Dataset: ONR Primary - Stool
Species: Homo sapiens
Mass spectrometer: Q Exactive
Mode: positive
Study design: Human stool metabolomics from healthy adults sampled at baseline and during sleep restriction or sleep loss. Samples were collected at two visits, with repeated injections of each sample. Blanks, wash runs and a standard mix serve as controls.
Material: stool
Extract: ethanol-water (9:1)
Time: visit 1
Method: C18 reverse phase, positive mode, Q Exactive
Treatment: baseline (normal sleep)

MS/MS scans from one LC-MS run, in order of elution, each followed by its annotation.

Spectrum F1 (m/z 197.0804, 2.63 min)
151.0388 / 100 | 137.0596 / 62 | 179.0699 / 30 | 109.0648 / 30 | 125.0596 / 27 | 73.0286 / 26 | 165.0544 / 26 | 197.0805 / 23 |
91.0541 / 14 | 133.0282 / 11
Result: Composition C10H13O4+; not identified further.
Peak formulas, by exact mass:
- 197.0805 C10H13O4+ (precursor)
- 179.0699 C10H11O3+ (loss of H2O)
- 165.0544 C9H9O3+ (loss of CH4O)
- 151.0388 C8H7O3+ (loss of C2H6O)
- 137.0596 C8H9O2+ (loss of C2H4O2)
- 133.0282 C8H5O2+ (loss of C2H8O2)
- 125.0596 C7H9O2+ (loss of C3H4O2)
- 109.0648 C7H9O+ (loss of C3H4O3)
- 91.0541 C7H7+
- 73.0286 C3H5O2+

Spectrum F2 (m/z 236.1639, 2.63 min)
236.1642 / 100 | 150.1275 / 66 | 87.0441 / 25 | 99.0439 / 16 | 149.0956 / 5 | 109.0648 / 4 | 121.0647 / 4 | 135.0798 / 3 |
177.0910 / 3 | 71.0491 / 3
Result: Composition C14H22NO2+; not identified further.
Peak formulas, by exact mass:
- 236.1642 C14H22NO2+ (precursor)
- 177.0910 C11H13O2+ (loss of C3H9N)
- 150.1275 C10H16N+ (loss of C4H6O2)
- 149.0956 C10H13O+ (loss of C4H9NO)
- 135.0798 C9H11O+
- 121.0647 C8H9O+
- 109.0648 C7H9O+
- 99.0439 C5H7O2+
- 87.0441 C4H7O2+
- 71.0491 C4H7O+

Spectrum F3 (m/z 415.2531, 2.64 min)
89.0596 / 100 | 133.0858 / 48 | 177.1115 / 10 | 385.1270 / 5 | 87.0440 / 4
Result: [M+H]+ of C18H38O10: Nonaethylene glycol, OCCOCCOCCOCCOCCOCCOCCOCCOCCO.
Peak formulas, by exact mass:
- 177.1115 C8H17O4+ (piece *CCOCCOCCOCCO)
- 133.0858 C6H13O3+ (piece *CCOCCOCCO)
- 89.0596 C4H9O2+ (piece *CCOCCO)
- 87.0440 C4H7O2+
Structure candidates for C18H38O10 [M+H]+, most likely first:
- 92% Nonaethylene glycol, OCCOCCOCCOCCOCCOCCOCCOCCOCCO
- 8% not listed

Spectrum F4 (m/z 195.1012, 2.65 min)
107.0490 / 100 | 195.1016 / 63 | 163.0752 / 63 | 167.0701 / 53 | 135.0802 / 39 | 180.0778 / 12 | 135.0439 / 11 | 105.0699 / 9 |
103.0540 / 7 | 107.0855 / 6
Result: Composition C11H15O3+; not identified further.
Peak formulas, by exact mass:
- 195.1016 C11H15O3+ (precursor)
- 180.0778 C10H12O3+•
- 167.0701 C9H11O3+ (loss of C2H4)
- 163.0752 C10H11O2+ (loss of CH4O)
- 135.0802 C9H11O+ (loss of C2H4O2)
- 135.0439 C8H7O2+ (loss of C3H8O)
- 107.0855 C8H11+ (loss of C3H4O3)
- 107.0490 C7H7O+ (loss of C4H8O2)
- 105.0699 C8H9+ (loss of C3H6O3)
- 103.0540 C8H7+ (loss of C3H8O3)

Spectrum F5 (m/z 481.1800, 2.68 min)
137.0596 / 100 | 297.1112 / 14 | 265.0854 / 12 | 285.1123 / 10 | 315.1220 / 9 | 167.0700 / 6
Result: No confident match or formula.

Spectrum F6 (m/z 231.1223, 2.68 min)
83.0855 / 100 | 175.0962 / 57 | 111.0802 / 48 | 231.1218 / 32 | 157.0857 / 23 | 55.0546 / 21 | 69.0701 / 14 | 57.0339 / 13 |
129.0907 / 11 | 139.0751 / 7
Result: Composition C11H19O5+; not identified further.
Peak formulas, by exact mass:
- 231.1218 C11H19O5+ (precursor)
- 175.0962 C8H15O4+ (loss of C3H4O)
- 157.0857 C8H13O3+ (loss of C3H6O2)
- 139.0751 C8H11O2+ (loss of C3H8O3)
- 129.0907 C7H13O2+
- 111.0802 C7H11O+
- 83.0855 C6H11+
- 69.0701 C5H9+
- 57.0339 C3H5O+
- 55.0546 C4H7+
Structure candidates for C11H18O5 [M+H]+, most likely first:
- 24% 8-(oxiran-2-ylmethoxy)-8-oxooctanoic acid, O=C(O)CCCCCCC(=O)OCC1CO1
- 3% O=C1CCCCCCC(=O)OC(CO)CO1 (in silico)
- 73% not listed

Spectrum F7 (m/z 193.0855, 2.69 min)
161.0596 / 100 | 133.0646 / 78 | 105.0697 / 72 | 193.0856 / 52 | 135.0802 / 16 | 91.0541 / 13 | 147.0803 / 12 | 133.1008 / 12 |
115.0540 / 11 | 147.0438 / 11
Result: Composition C11H13O3+; not identified further.
Peak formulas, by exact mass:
- 193.0856 C11H13O3+ (precursor)
- 161.0596 C10H9O2+ (loss of CH4O)
- 147.0803 C10H11O+ (loss of CH2O2)
- 147.0438 C9H7O2+ (loss of C2H6O)
- 135.0802 C9H11O+ (loss of C2H2O2)
- 133.0646 C9H9O+ (loss of C2H4O2)
- 115.0540 C9H7+ (loss of C2H6O3)
- 105.0697 C8H9+ (loss of C3H4O3)
- 91.0541 C7H7+

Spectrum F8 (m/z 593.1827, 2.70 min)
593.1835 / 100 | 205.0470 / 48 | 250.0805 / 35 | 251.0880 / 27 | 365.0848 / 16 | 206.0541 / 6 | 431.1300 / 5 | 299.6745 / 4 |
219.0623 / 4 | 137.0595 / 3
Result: Ion C26H34NaO14+, likely [M+Na]+ of C26H34O14; structure open.
Peak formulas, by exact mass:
- 593.1835 C26H34NaO14+ (precursor)
- 431.1300 C20H24NaO9+
- 365.0848 C15H18NaO9+
- 251.0880 C11H16NaO5+
- 250.0805 C11H15NaO5+•
- 219.0623 C10H12NaO4+
- 206.0541 C9H11NaO4+•
- 205.0470 C9H10NaO4+
- 137.0595 C8H9O2+
Structure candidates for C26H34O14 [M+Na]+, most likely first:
- 11% COc1cc(C(=O)OCC2OC(Oc3c(OC)cc(CC(O)CO)cc3OC)C(O)C(O)C2O)cc(OC)c1O (in silico)
- 89% not listed

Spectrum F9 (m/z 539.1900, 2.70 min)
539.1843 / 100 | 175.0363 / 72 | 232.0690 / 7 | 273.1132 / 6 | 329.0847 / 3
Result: No confident match or formula.

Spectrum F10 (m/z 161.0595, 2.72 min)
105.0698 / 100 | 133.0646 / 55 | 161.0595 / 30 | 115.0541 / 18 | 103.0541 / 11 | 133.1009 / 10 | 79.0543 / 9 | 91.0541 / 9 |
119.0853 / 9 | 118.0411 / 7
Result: Composition C10H9O2+; not identified further.
Peak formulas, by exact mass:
- 161.0595 C10H9O2+ (precursor)
- 133.0646 C9H9O+ (loss of CO)
- 115.0541 C9H7+ (loss of CH2O2)
- 105.0698 C8H9+ (loss of C2O2)
- 103.0541 C8H7+ (loss of C2H2O2)
- 91.0541 C7H7+ (loss of C3H2O2)
- 79.0543 C6H7+ (loss of C4H2O2)

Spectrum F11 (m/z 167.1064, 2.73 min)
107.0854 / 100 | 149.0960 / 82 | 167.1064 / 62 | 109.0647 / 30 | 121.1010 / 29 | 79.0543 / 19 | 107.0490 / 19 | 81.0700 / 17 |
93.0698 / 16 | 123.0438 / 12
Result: Composition C10H15O2+; not identified further.
Peak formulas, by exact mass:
- 167.1064 C10H15O2+ (precursor)
- 149.0960 C10H13O+ (loss of H2O)
- 123.0438 C7H7O2+ (loss of C3H8)
- 121.1010 C9H13+ (loss of CH2O2)
- 109.0647 C7H9O+ (loss of C3H6O)
- 107.0854 C8H11+ (loss of C2H4O2)
- 107.0490 C7H7O+ (loss of C3H8O)
- 93.0698 C7H9+ (loss of C3H6O2)
- 81.0700 C6H9+ (loss of C4H6O2)
- 79.0543 C6H7+ (loss of C4H8O2)

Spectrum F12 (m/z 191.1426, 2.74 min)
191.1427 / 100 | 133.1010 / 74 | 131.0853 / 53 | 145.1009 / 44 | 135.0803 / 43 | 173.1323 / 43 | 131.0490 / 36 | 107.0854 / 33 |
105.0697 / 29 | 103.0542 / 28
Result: Composition C13H19O+; not identified further.
Peak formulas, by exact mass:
- 191.1427 C13H19O+ (precursor)
- 173.1323 C13H17+ (loss of H2O)
- 145.1009 C11H13+ (loss of C2H6O)
- 135.0803 C9H11O+ (loss of C4H8)
- 133.1010 C10H13+ (loss of C3H6O)
- 131.0853 C10H11+ (loss of C3H8O)
- 107.0854 C8H11+ (loss of C5H8O)
- 105.0697 C8H9+ (loss of C5H10O)
- 103.0542 C8H7+ (loss of C5H12O)

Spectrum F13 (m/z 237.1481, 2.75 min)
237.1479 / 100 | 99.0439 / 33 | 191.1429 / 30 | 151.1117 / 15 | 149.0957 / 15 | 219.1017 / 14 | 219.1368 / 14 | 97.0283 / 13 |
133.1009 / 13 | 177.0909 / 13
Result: Composition C14H21O3+; not identified further.
Peak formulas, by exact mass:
- 237.1479 C14H21O3+ (precursor)
- 219.1368 C14H19O2+ (loss of H2O)
- 191.1429 C13H19O+ (loss of CH2O2)
- 177.0909 C11H13O2+ (loss of C3H8O)
- 151.1117 C10H15O+ (loss of C4H6O2)
- 149.0957 C10H13O+ (loss of C4H8O2)
- 133.1009 C10H13+
- 99.0439 C5H7O2+
- 97.0283 C5H5O2+

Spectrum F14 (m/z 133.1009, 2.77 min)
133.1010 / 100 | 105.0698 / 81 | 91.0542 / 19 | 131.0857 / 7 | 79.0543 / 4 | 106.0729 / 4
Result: Composition C10H13+; not identified further.
Peak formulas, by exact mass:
- 133.1010 C10H13+ (precursor)
- 105.0698 C8H9+ (loss of C2H4)
- 91.0542 C7H7+ (loss of C3H6)
- 79.0543 C6H7+ (loss of C4H6)

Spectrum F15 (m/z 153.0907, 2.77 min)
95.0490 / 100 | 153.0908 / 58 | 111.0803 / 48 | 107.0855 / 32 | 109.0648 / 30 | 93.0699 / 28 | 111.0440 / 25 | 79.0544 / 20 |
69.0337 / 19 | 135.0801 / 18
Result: Composition C9H13O2+; not identified further.
Peak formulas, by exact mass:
- 153.0908 C9H13O2+ (precursor)
- 135.0801 C9H11O+ (loss of H2O)
- 111.0803 C7H11O+ (loss of C2H2O)
- 111.0440 C6H7O2+ (loss of C3H6)
- 109.0648 C7H9O+ (loss of C2H4O)
- 107.0855 C8H11+ (loss of CH2O2)
- 95.0490 C6H7O+ (loss of C3H6O)
- 93.0699 C7H9+ (loss of C2H4O2)
- 79.0544 C6H7+ (loss of C3H6O2)
- 69.0337 C4H5O+ (loss of C5H8O)

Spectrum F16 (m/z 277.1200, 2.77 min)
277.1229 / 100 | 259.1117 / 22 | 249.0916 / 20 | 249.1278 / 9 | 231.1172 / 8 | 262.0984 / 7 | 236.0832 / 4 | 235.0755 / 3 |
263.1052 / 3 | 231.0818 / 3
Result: No confident match or formula.

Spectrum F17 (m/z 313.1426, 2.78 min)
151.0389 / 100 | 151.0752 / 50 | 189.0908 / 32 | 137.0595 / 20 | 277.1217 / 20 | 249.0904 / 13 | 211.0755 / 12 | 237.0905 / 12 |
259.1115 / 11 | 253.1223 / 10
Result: Composition C19H21O4+; not identified further.
Peak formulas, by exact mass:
- 277.1217 C19H17O2+ (loss of 2 H2O)
- 259.1115 C19H15O+ (loss of 3 H2O)
- 253.1223 C17H17O2+ (loss of C2H4O2)
- 249.0904 C17H13O2+ (loss of C2H8O2)
- 237.0905 C16H13O2+ (loss of C3H8O2)
- 211.0755 C14H11O2+
- 189.0908 C12H13O2+
- 151.0752 C9H11O2+
- 151.0389 C8H7O3+
- 137.0595 C8H9O2+

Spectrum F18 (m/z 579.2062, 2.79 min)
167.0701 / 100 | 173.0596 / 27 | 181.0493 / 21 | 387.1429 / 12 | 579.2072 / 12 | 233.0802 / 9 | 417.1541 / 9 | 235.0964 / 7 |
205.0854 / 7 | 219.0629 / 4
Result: Composition C28H35O13+; not identified further.
Peak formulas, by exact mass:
- 579.2072 C28H35O13+ (precursor)
- 417.1541 C22H25O8+
- 387.1429 C21H23O7+
- 235.0964 C13H15O4+
- 233.0802 C13H13O4+
- 205.0854 C12H13O3+
- 181.0493 C9H9O4+
- 173.0596 C11H9O2+
- 167.0701 C9H11O3+
Structure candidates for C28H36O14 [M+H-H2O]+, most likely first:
- 15% COc1cc(C2OCC3(OC4OC(CO)C(O)C(O)C4O)C(c4cc(OC)c(O)c(OC)c4)OCC23)cc(OC)c1O
- 85% not listed

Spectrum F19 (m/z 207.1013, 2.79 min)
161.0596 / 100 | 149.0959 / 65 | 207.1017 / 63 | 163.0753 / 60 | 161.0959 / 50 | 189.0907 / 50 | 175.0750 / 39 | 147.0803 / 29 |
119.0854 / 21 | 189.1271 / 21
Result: Ion C12H15O3+, likely [M+H]+ of C12H14O3; structure open.
Peak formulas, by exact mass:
- 207.1017 C12H15O3+ (precursor)
- 189.0907 C12H13O2+ (loss of H2O)
- 175.0750 C11H11O2+ (loss of CH4O)
- 163.0753 C10H11O2+ (loss of C2H4O)
- 161.0959 C11H13O+ (loss of CH2O2)
- 161.0596 C10H9O2+ (loss of C2H6O)
- 149.0959 C10H13O+ (loss of C2H2O2)
- 147.0803 C10H11O+ (loss of C2H4O2)
- 119.0854 C9H11+ (loss of C3H4O3)
Structure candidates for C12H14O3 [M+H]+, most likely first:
- 43% COc1cc(CCCO)cc2ccoc12
- 57% not listed

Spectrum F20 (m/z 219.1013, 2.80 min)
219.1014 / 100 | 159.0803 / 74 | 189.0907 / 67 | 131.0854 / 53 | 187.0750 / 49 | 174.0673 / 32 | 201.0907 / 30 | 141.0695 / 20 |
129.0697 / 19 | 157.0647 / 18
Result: Composition C13H15O3+; not identified further.
Peak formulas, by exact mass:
- 219.1014 C13H15O3+ (precursor)
- 201.0907 C13H13O2+ (loss of H2O)
- 189.0907 C12H13O2+ (loss of CH2O)
- 187.0750 C12H11O2+ (loss of CH4O)
- 174.0673 C11H10O2+•
- 159.0803 C11H11O+ (loss of C2H4O2)
- 157.0647 C11H9O+ (loss of C2H6O2)
- 141.0695 C11H9+ (loss of C2H6O3)
- 131.0854 C10H11+ (loss of C3H4O3)
- 129.0697 C10H9+ (loss of C3H6O3)

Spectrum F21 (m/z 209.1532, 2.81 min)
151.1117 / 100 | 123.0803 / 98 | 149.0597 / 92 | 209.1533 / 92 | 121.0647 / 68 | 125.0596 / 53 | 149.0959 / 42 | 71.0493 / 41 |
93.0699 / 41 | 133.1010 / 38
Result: Composition C13H21O2+; not identified further.
Peak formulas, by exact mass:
- 209.1533 C13H21O2+ (precursor)
- 151.1117 C10H15O+ (loss of C3H6O)
- 149.0959 C10H13O+ (loss of C3H8O)
- 133.1010 C10H13+ (loss of C3H8O2)
- 125.0596 C7H9O2+ (loss of C6H12)
- 123.0803 C8H11O+ (loss of C5H10O)
- 121.0647 C8H9O+ (loss of C5H12O)
- 93.0699 C7H9+
- 71.0493 C4H7O+

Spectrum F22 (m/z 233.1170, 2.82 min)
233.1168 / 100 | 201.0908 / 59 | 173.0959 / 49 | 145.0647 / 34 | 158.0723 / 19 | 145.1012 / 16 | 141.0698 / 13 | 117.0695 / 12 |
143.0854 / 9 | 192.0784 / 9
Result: Composition C14H17O3+; not identified further.
Peak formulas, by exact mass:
- 233.1168 C14H17O3+ (precursor)
- 201.0908 C13H13O2+ (loss of CH4O)
- 192.0784 C11H12O3+•
- 173.0959 C12H13O+ (loss of C2H4O2)
- 158.0723 C11H10O+•
- 145.1012 C11H13+ (loss of C3H4O3)
- 145.0647 C10H9O+ (loss of C4H8O2)
- 143.0854 C11H11+ (loss of C3H6O3)
- 141.0698 C11H9+ (loss of C3H8O3)
- 117.0695 C9H9+

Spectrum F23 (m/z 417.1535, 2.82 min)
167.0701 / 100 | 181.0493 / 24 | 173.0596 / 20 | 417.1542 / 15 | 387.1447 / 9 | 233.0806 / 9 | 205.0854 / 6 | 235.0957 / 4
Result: Composition C22H25O8+; not identified further. Likely class: Furanoid lignans.
Peak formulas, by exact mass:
- 417.1542 C22H25O8+ (precursor)
- 387.1447 C21H23O7+ (loss of CH2O)
- 235.0957 C13H15O4+
- 233.0806 C13H13O4+
- 205.0854 C12H13O3+
- 181.0493 C9H9O4+
- 173.0596 C11H9O2+
- 167.0701 C9H11O3+

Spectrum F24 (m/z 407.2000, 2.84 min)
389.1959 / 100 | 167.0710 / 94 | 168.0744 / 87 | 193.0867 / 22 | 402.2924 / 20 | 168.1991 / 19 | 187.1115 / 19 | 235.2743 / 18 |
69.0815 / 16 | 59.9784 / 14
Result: Unassigned.

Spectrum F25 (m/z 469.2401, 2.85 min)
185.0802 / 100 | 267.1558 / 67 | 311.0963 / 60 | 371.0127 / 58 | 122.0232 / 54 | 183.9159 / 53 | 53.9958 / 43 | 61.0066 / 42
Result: No confident match or formula.

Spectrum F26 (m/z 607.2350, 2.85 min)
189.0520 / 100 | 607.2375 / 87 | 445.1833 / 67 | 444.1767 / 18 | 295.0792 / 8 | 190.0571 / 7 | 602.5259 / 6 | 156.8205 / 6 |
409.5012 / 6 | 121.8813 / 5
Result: Ion C28H40NaO13+, likely [M+Na]+ of C28H40O13; structure open. This ion alone may not settle the call.
Peak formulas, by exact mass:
- 607.2375 C28H40NaO13+ (precursor)
- 445.1833 C22H30NaO8+
- 295.0792 C12H16NaO7+
- 189.0520 C9H10NaO3+

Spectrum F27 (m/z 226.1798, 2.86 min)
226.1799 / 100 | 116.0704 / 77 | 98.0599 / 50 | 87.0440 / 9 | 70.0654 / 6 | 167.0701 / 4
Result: Composition C13H24NO2+; not identified further.
Peak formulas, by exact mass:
- 226.1799 C13H24NO2+ (precursor)
- 116.0704 C5H10NO2+
- 98.0599 C5H8NO+
- 87.0440 C4H7O2+
- 70.0654 C4H8N+
Structure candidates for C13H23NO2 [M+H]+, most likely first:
- 13% CC(C)(C)C1=CCN(CCCC(=O)O)CC1 (in silico)
- 87% not listed

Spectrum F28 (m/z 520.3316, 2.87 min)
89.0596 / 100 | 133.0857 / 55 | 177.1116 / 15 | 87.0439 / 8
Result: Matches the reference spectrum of undecaethylene glycol. Formula C22H46O12, ion [M+NH4]+, structure OCCOCCOCCOCCOCCOCCOCCOCCOCCOCCOCCO.
Peak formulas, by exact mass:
- 177.1116 C8H17O4+ (piece *CCOCCOCCOCCO)
- 133.0857 C6H13O3+ (piece *CCOCCOCCO)
- 89.0596 C4H9O2+ (piece *CCOCCO)
- 87.0439 C4H7O2+

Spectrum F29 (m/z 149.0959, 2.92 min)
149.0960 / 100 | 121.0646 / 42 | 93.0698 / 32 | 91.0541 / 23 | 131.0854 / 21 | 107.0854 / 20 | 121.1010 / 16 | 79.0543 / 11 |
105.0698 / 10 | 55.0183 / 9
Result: Composition C10H13O+; not identified further.
Peak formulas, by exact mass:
- 149.0960 C10H13O+ (precursor)
- 131.0854 C10H11+ (loss of H2O)
- 121.1010 C9H13+ (loss of CO)
- 121.0646 C8H9O+ (loss of C2H4)
- 107.0854 C8H11+ (loss of C2H2O)
- 105.0698 C8H9+ (loss of C2H4O)
- 93.0698 C7H9+ (loss of C3H4O)
- 91.0541 C7H7+ (loss of C3H6O)
- 79.0543 C6H7+ (loss of C4H6O)
- 55.0183 C3H3O+ (loss of C7H10)

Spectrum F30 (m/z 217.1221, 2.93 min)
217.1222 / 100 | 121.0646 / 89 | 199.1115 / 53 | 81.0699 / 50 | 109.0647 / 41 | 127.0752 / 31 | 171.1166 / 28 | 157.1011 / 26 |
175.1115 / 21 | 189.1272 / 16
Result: Composition C14H17O2+; not identified further.
Peak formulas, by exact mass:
- 217.1222 C14H17O2+ (precursor)
- 199.1115 C14H15O+ (loss of H2O)
- 189.1272 C13H17O+ (loss of CO)
- 175.1115 C12H15O+ (loss of C2H2O)
- 171.1166 C13H15+ (loss of CH2O2)
- 157.1011 C12H13+ (loss of C2H4O2)
- 127.0752 C7H11O2+ (loss of C7H6)
- 121.0646 C8H9O+ (loss of C6H8O)
- 109.0647 C7H9O+
- 81.0699 C6H9+
